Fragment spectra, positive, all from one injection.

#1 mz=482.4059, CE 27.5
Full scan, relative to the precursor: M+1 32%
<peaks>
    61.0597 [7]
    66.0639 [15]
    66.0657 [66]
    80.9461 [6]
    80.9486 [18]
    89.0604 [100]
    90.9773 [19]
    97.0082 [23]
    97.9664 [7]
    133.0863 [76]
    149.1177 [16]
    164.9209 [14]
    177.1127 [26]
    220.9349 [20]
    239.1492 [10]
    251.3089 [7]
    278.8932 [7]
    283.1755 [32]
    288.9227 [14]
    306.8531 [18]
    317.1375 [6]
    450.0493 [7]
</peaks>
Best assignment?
Ion C25H56NO7+, likely [M+NH4]+ of C25H52O7; structure open. Estimated probability 0.92. Elutes at 2.1 min.
Candidates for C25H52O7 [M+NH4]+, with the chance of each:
0.13 CCCCCCCCCCCCCOCCOCCOCCOCCOCCOCCO
0.06 CCCCCCCCCCCC(C)OCCOCCOCCOCCOCCOCCO (in silico)
0.81 not listed
Annotated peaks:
149.1177 C7H17O3+
239.1492 C10H23O6+
283.1755 C12H27O7+ loss of C13H29N

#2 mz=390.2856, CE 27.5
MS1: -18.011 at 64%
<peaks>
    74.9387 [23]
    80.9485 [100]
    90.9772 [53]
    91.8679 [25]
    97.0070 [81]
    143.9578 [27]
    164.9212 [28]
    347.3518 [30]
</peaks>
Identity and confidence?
Unassigned. Elutes at 1.8 min.

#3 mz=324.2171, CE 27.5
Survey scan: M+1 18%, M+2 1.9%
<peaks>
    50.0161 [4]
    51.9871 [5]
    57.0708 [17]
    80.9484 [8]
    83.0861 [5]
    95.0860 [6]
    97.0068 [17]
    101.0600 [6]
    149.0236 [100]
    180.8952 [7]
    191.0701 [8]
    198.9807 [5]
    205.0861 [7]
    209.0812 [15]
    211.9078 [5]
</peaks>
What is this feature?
Ion C18H30NO4+, likely [M+NH4]+ of C18H26O4; structure open. Likely class: Benzene and substituted derivatives. Estimated probability 0.92. Elutes at 2.1 min.
Annotated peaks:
57.0708 C4H9+
83.0861 C6H11+
95.0860 C7H11+
101.0600 C5H9O2+
149.0236 C8H5O3+ loss of C10H25NO
209.0812 C11H13O4+ loss of C7H17N

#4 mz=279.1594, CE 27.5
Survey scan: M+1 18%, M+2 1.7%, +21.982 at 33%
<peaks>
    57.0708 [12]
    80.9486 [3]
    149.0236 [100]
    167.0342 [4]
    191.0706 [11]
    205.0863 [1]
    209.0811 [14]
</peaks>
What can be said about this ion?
Ion C16H23O4+, likely [M+H]+ of C16H22O4; structure open. Likely class: Benzene and substituted derivatives. Estimated probability 0.96. Elutes at 2.0 min.
Candidates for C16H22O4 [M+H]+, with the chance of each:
0.06 2-O-pentan-2-yl 1-O-propyl benzene-1,2-dicarboxylate, CCCOC(=O)c1ccccc1C(=O)OC(C)CCC
0.04 Dibutyl phthalate, CCCCOC(=O)c1ccccc1C(=O)OCCCC
0.03 Diisobutyl phthalate, CC(C)COC(=O)c1ccccc1C(=O)OCC(C)C
0.87 not listed
Annotated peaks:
57.0708 C4H9+
149.0236 C8H5O3+ loss of C8H18O
167.0342 C8H7O4+ loss of C8H16
191.0706 C11H11O3+ loss of C5H12O
209.0811 C11H13O4+ loss of C5H10

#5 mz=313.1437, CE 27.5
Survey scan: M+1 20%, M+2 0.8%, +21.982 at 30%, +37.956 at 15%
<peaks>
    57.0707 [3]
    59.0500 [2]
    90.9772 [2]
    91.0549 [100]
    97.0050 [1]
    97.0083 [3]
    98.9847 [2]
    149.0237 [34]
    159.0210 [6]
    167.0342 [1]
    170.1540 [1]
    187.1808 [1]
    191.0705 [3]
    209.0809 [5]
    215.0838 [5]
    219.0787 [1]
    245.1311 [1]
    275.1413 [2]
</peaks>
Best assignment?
The ion is C19H21O4+. Likely class: Benzene and substituted derivatives. Possibly formed in the source. Estimated probability 1.00. Elutes at 2.0 min.
Annotated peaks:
91.0549 C7H7+
149.0237 C8H5O3+ loss of C11H16O
209.0809 C11H13O4+ loss of C8H8

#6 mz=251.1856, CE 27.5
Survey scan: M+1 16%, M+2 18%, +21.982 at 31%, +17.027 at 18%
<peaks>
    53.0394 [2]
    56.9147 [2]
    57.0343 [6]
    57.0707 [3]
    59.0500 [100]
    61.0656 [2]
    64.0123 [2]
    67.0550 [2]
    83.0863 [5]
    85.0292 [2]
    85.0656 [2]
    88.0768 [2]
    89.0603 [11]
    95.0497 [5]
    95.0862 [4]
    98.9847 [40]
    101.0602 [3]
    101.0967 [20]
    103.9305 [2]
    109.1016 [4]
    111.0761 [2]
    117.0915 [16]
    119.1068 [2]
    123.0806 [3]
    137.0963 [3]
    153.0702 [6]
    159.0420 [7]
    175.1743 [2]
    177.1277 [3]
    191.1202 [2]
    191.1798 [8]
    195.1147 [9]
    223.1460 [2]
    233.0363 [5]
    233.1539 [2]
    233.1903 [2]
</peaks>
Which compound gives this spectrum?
Ion C12H27O5+, likely [M+H]+ of C12H26O5; structure open. Likely class: Organooxygen compounds. Estimated probability 0.96. Elutes at 2.0 min.
Candidates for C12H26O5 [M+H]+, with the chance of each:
0.31 Tetrapropylene glycol, CC(O)COC(C)COC(C)COC(C)CO
0.06 1-[2-[2-(2-hydroxypropoxy)propoxy]propoxy]propan-2-ol, CC(O)COCC(C)OCC(C)OCC(C)O
0.05 3-[3-[3-(3-hydroxypropoxy)propoxy]propoxy]propan-1-ol, OCCCOCCCOCCCOCCCO
0.03 CC(O)COC(C)COCC(C)OCC(C)O
0.55 not listed
Annotated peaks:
57.0343 C3H5O+ loss of C9H22O4
59.0500 C3H7O+ loss of C9H20O4
83.0863 C6H11+ loss of C6H16O5
89.0603 C4H9O2+ loss of C8H18O3
95.0497 C6H7O+ loss of C6H20O4
101.0967 C6H13O+ loss of C6H14O4
117.0915 C6H13O2+ loss of C6H14O3

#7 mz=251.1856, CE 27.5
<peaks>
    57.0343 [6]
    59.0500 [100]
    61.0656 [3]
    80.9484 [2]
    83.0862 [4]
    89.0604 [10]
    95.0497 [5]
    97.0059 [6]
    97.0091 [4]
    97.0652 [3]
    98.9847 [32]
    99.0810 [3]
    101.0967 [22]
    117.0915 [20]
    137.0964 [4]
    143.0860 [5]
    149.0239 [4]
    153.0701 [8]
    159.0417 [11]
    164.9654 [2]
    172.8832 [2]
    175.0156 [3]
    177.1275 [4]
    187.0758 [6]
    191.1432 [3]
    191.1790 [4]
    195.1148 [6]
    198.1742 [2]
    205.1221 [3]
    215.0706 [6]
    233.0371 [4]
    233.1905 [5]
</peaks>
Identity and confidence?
Ion C12H27O5+, likely [M+H]+ of C12H26O5; structure open. Likely class: Organooxygen compounds. Estimated probability 0.96. Elutes at 1.9 min.
Candidates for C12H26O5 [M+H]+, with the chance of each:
0.31 Tetrapropylene glycol, CC(O)COC(C)COC(C)COC(C)CO
0.06 1-[2-[2-(2-hydroxypropoxy)propoxy]propoxy]propan-2-ol, CC(O)COCC(C)OCC(C)OCC(C)O
0.05 3-[3-[3-(3-hydroxypropoxy)propoxy]propoxy]propan-1-ol, OCCCOCCCOCCCOCCCO
0.03 CC(O)COC(C)COCC(C)OCC(C)O
0.55 not listed
Annotated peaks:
57.0343 C3H5O+ loss of C9H22O4
59.0500 C3H7O+ loss of C9H20O4
83.0862 C6H11+ loss of C6H16O5
89.0604 C4H9O2+ loss of C8H18O3
95.0497 C6H7O+ loss of C6H20O4
101.0967 C6H13O+ loss of C6H14O4
117.0915 C6H13O2+ loss of C6H14O3
137.0964 C9H13O+ loss of C3H14O4

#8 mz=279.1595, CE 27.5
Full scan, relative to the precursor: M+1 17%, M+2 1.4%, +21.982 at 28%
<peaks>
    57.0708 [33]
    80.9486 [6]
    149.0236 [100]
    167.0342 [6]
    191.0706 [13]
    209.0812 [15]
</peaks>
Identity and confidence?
Ion C16H23O4+, likely [M+H]+ of C16H22O4; structure open. Likely class: Benzene and substituted derivatives. Estimated probability 0.95. Elutes at 1.8 min.
Candidates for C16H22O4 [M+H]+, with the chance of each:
0.06 2-O-pentan-2-yl 1-O-propyl benzene-1,2-dicarboxylate, CCCOC(=O)c1ccccc1C(=O)OC(C)CCC
0.04 Dibutyl phthalate, CCCCOC(=O)c1ccccc1C(=O)OCCCC
0.03 Diisobutyl phthalate, CC(C)COC(=O)c1ccccc1C(=O)OCC(C)C
0.87 not listed
Annotated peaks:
57.0708 C4H9+
149.0236 C8H5O3+ loss of C8H18O
167.0342 C8H7O4+ loss of C8H16
191.0706 C11H11O3+ loss of C5H12O
209.0812 C11H13O4+ loss of C5H10

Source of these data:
Organism or sample type: Homo sapiens
Acquired on: Thermo Q Exactive Orbitrap
Sample: method: ACN phase; reversed phase C18; positive mode; strain: TERT-hWA; treatment: adipogenic differentiation cocktail; time: day 0; extract: ACN phase; material: Adipocyte spheroids
Study: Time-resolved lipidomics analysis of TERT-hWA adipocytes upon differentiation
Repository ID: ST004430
